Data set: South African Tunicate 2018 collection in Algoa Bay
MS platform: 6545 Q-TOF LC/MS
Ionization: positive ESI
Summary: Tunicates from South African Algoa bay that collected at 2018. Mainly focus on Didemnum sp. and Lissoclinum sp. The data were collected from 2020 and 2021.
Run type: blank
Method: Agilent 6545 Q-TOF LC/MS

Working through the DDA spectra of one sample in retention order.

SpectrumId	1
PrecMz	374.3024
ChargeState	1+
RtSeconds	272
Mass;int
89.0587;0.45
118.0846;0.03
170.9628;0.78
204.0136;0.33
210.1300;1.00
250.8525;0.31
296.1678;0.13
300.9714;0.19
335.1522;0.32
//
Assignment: No annotation.

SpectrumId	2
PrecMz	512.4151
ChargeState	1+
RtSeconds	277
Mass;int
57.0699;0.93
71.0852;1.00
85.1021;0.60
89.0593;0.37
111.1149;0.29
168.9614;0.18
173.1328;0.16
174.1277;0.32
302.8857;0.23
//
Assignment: Composition C26H58NO8+; not identified further. Class: Organooxygen compounds. Confidence 0.97.

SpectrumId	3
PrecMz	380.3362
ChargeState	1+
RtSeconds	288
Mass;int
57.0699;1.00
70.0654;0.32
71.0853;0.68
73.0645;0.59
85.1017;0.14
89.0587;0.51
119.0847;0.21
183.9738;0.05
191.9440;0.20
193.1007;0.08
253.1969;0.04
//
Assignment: Composition C20H46NO5+; not identified further. Class: Organooxygen compounds. Confidence 0.99.

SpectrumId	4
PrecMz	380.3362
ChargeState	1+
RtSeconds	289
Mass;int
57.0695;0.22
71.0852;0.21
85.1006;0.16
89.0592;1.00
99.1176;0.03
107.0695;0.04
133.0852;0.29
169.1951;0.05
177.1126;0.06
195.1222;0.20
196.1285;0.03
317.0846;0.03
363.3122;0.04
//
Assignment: [M+NH4]+ of C20H42O5: 3,6,9,12-Tetraoxatetracosan-1-ol, CCCCCCCCCCCCOCCOCCOCCOCCO, or an isomer much like it. Class: Organooxygen compounds. Confidence 0.98.
Ranked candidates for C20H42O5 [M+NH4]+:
  3,6,9,12-Tetraoxatetracosan-1-ol, CCCCCCCCCCCCOCCOCCOCCOCCO (48%)
  2-[2-[2-[2-(5-methylundecoxy)ethoxy]ethoxy]ethoxy]ethanol, CCCCCCC(C)CCCCOCCOCCOCCOCCO (5%)
  other (47%)

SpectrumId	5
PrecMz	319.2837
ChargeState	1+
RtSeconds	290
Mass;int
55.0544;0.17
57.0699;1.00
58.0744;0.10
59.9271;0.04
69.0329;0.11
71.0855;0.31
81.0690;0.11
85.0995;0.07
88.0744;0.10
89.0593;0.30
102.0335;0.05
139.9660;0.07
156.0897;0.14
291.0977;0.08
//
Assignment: Tentative: Triethylene Glycol Monododecyl Ether (C18H38O4, [M+H]+), CCCCCCCCCCCCOCCOCCOCCO, or a close isomer. Chain isomers are possible.

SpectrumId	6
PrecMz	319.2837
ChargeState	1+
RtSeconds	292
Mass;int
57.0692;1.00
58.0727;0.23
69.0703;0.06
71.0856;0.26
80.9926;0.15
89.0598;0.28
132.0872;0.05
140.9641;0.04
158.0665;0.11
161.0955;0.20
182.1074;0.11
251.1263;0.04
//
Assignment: C18H39O4+; most likely C18H38O4 as [M+H]+. No structure assigned. Confidence 0.95.
Ranked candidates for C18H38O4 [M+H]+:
  Triethylene Glycol Monododecyl Ether, CCCCCCCCCCCCOCCOCCOCCO (43%)
  other (57%)

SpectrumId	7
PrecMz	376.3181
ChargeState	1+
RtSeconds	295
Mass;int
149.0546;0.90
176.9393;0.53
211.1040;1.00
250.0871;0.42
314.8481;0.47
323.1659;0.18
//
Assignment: Not annotated.

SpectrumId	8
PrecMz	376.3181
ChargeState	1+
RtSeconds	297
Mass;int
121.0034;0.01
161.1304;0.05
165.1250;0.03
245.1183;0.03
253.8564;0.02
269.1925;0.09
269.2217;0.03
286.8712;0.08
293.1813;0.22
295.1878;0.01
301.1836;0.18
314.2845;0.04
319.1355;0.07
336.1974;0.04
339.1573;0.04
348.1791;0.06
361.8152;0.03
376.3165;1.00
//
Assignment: No annotation.

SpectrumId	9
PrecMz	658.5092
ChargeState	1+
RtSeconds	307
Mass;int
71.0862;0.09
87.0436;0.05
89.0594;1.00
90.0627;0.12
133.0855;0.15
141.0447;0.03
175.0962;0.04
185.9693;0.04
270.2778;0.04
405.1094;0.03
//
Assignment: C33H72NO11+; most likely C33H68O11 as [M+NH4]+. No structure assigned. Confidence 0.93.
Ranked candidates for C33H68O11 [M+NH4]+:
  C13-Alcohol-10-ethoxylate, CCCCCCCCCCCCCOCCOCCOCCOCCOCCOCCOCCOCCOCCOCCO (45%)
  CC(C)CCCCCCCCCCOCCOCCOCCOCCOCCOCCOCCOCCOCCOCCO (7%)
  other (48%)

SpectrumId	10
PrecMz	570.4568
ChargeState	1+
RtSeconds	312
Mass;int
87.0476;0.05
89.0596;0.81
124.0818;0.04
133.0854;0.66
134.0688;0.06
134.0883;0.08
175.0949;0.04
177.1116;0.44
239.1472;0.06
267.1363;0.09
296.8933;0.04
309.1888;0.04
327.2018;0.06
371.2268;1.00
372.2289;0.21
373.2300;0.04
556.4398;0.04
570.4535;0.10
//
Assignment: C29H64NO9+; most likely C29H60O9 as [M+NH4]+. No structure assigned. Class: Organooxygen compounds. Confidence 0.92.
Ranked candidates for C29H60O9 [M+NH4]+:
  CCCCCCCCCCCC(C)OCCOCCOCCOCCOCCOCCOCCOCCO (26%)
  CCCCCCCCCCCCCOCCOCCOCCOCCOCCOCCOCCOCCO (14%)
  CCCCCCCCCCC(CC)OCCOCCOCCOCCOCCOCCOCCOCCO (in silico) (4%)
  CCCCCCC(CCCCCC)OCCOCCOCCOCCOCCOCCOCCOCCO (in silico) (3%)
  other (53%)

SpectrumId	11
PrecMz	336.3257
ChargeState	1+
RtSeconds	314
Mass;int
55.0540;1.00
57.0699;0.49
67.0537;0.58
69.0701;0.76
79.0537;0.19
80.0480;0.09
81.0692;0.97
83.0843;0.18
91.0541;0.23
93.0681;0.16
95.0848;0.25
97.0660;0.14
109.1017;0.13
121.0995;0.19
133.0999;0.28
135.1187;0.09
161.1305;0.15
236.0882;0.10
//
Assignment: Composition C22H42NO+; not identified further. Confidence 0.99.

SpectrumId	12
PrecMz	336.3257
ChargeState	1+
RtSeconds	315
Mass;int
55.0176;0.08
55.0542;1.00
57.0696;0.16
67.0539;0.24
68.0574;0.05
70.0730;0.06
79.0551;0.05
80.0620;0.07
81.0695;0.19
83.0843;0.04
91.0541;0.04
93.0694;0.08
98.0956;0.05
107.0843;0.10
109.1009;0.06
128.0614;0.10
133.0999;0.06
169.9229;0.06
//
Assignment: Composition C22H42NO+; not identified further. Confidence 0.94.

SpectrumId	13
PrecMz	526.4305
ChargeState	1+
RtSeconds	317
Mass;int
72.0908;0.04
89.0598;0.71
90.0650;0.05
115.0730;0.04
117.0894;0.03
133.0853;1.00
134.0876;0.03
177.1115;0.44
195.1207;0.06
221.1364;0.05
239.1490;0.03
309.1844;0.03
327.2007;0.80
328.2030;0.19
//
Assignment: C27H60NO8+; most likely C27H56O8 as [M+NH4]+. No structure assigned. Class: Organooxygen compounds. Confidence 0.96.
Ranked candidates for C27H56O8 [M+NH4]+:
  CCCCCCCCCCCCCOCCOCCOCCOCCOCCOCCOCCO (19%)
  CCCCCCCCCCCC(C)OCCOCCOCCOCCOCCOCCOCCO (in silico) (10%)
  other (71%)

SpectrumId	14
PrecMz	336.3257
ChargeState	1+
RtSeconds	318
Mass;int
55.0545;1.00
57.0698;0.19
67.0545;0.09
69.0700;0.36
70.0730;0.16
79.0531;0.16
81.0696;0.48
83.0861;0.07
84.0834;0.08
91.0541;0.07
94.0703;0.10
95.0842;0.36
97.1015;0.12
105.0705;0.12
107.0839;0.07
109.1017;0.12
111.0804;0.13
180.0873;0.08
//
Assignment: Composition C22H42NO+; not identified further. Confidence 0.99.

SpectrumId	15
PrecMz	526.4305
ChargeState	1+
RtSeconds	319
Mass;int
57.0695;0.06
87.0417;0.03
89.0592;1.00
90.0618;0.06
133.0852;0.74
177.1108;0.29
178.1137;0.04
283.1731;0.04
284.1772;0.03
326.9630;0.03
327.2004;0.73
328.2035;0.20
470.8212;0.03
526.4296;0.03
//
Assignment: C27H60NO8+; most likely C27H56O8 as [M+NH4]+. No structure assigned. Class: Organooxygen compounds. Confidence 0.97.
Ranked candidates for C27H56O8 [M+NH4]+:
  CCCCCCCCCCCCCOCCOCCOCCOCCOCCOCCOCCO (19%)
  CCCCCCCCCCCC(C)OCCOCCOCCOCCOCCOCCOCCO (in silico) (10%)
  other (71%)

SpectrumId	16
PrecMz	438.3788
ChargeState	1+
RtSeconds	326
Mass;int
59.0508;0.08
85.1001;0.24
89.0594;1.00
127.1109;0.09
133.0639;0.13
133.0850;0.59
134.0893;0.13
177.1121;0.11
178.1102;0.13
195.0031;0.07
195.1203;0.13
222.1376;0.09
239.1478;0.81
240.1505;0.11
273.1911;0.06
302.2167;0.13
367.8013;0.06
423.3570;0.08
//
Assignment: C23H52NO6+; most likely C23H48O6 as [M+NH4]+. No structure assigned. Confidence 0.95.
Ranked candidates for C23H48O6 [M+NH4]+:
  2-[2-[2-[2-(2-tridecoxyethoxy)ethoxy]ethoxy]ethoxy]ethanol, CCCCCCCCCCCCCOCCOCCOCCOCCOCCO (30%)
  other (70%)

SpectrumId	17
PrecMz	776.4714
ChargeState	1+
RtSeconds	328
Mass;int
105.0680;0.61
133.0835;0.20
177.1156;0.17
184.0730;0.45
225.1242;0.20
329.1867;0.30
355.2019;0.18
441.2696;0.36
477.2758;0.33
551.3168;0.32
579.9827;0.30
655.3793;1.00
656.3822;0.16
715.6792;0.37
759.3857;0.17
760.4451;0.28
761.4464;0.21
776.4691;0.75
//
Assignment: Unknown.

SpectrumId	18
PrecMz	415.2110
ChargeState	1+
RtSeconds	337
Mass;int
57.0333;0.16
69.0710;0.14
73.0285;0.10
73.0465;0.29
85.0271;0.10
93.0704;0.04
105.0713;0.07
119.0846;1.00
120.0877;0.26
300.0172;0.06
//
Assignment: Composition C24H31O6+; not identified further. Confidence 0.92.
Ranked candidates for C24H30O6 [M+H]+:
  Dimethyldibenzylidene sorbitol, Cc1ccc(C2OC3COC(c4ccc(C)c(C)c4)OC3C(C(O)CO)O2)cc1C (16%)
  CCc1ccc(C2OC3COC(c4ccc(CC)cc4)OC3C(C(O)CO)O2)cc1 (4%)
  other (80%)

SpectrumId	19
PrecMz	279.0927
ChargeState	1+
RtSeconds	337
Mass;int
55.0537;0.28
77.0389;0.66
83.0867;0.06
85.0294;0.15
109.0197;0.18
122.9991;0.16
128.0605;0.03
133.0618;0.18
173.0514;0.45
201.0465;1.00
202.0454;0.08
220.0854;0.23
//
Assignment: Best structure, with high confidence: Triphenylphosphine oxide, O=P(c1ccccc1)(c1ccccc1)c1ccccc1 (C18H15OP, [M+H]+). Class: Benzene and substituted derivatives. Confidence 1.00.
Ranked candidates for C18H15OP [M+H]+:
  Triphenylphosphine oxide, O=P(c1ccccc1)(c1ccccc1)c1ccccc1 (100%)
  other (0%)

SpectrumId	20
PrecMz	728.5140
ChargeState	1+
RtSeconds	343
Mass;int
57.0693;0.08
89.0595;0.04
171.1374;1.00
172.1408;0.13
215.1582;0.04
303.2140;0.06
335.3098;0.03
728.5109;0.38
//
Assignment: C36H74NO13+; most likely C36H70O13 as [M+NH4]+. No structure assigned. Confidence 0.95.
Ranked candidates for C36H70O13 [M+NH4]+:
  CCCCCCCC(=O)OCCOCCOCCOCCOCCOCCOCCOCCOCCOCCOC(=O)CCCCCCC (45%)
  CCCCCCCC(=O)OCCOCCOCCOCCOCCOCCOCCOCCOCCOCCOC(=O)C(CC)CCCC (15%)
  CCCCC(CC)C(=O)OCCOCCOCCOCCOCCOCCOCCOCCOCCOCCOC(=O)C(CC)CCCC (4%)
  other (36%)

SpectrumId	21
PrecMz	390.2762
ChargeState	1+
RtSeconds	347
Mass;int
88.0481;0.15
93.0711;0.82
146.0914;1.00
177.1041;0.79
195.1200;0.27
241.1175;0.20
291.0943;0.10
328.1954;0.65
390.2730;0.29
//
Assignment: No confident match or formula.

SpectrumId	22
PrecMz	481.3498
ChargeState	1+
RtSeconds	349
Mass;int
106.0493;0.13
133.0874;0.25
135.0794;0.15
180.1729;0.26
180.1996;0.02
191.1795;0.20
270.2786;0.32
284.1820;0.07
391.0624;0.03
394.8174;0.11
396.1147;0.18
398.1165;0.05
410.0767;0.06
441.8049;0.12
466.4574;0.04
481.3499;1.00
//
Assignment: Not annotated.

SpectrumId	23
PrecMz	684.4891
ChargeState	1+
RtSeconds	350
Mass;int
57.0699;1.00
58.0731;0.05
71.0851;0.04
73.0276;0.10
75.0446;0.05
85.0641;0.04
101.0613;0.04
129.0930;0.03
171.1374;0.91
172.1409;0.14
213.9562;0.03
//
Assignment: C34H70NO12+; most likely C34H66O12 as [M+NH4]+. No structure assigned. Confidence 0.96.
Ranked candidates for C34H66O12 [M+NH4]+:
  CCCCC(CC)C(=O)OCCOCCOCCOCCOCCOCCOCCOCCOCCOC(=O)C(CC)CCCC (43%)
  CCCCCCCC(=O)OCCOCCOCCOCCOCCOCCOCCOCCOCCOC(=O)C(CC)CCCC (7%)
  CCCCCCCC(=O)OCCOCCOCCOCCOCCOCCOCCOCCOCCOC(=O)CCCCCCC (4%)
  other (46%)

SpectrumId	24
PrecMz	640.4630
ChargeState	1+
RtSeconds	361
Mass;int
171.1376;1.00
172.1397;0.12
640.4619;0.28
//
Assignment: C32H66NO11+; most likely C32H62O11 as [M+NH4]+. No structure assigned. Class: Fatty Acyls. Confidence 0.96.
Ranked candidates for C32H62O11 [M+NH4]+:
  CCCCCCCC(=O)OCCOCCOCCOCCOCCOCCOCCOCCOC(=O)CCCCCCC (49%)
  CCCCCCCC(=O)OCCOCCOCCOCCOCCOCCOCCOCCOC(=O)C(CC)CCCC (5%)
  other (46%)

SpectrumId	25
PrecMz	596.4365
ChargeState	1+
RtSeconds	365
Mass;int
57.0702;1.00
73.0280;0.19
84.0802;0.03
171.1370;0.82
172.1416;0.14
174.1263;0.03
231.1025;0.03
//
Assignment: C30H62NO10+; most likely C30H58O10 as [M+NH4]+. No structure assigned. Confidence 0.94.
Ranked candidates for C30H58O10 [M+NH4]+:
  CCCCC(CC)C(=O)OCCOCCOCCOCCOCCOCCOCCOC(=O)C(CC)CCCC (31%)
  other (69%)

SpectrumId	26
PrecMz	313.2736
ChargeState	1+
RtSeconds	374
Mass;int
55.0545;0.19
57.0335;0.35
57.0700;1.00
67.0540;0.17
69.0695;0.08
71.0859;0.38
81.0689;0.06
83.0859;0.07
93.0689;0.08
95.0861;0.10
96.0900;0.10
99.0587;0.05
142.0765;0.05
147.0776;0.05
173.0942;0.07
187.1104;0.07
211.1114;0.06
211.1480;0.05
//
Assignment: Composition C19H37O3+; not identified further. Confidence 1.00.

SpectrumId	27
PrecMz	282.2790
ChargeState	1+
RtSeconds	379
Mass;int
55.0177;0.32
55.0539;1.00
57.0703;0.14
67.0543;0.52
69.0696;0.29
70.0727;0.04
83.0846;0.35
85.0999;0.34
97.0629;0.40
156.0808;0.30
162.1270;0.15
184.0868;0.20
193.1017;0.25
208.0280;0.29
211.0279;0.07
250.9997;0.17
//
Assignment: Composition C18H36NO+; not identified further. Confidence 0.99.

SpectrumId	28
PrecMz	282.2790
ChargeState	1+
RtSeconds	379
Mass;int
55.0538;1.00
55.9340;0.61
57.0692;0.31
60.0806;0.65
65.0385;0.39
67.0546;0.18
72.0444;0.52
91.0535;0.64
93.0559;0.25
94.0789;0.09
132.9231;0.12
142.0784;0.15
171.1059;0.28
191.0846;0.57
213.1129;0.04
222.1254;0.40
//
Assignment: Composition C18H36NO+; not identified further. Confidence 0.94.

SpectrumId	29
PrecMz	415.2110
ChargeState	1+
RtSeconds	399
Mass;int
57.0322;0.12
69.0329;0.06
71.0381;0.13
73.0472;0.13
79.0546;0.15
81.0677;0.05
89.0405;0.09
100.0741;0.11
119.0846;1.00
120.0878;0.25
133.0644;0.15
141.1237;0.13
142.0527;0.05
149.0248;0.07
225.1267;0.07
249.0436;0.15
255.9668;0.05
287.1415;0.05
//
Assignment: Composition C24H31O6+; not identified further. Confidence 0.92.
Ranked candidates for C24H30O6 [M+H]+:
  Austinoneol, C=C1C2(C)CC3=C(C)C4(C=CC(=O)OC4(C)C)CCC3(C)C1(C(=O)OC)C(=O)C2O (14%)
  CCc1ccc(C2OC3COC(c4ccc(CC)cc4)OC3C(C(O)CO)O2)cc1 (5%)
  Dimethyldibenzylidene sorbitol, Cc1ccc(C2OC3COC(c4ccc(C)c(C)c4)OC3C(C(O)CO)O2)cc1C (3%)
  other (78%)
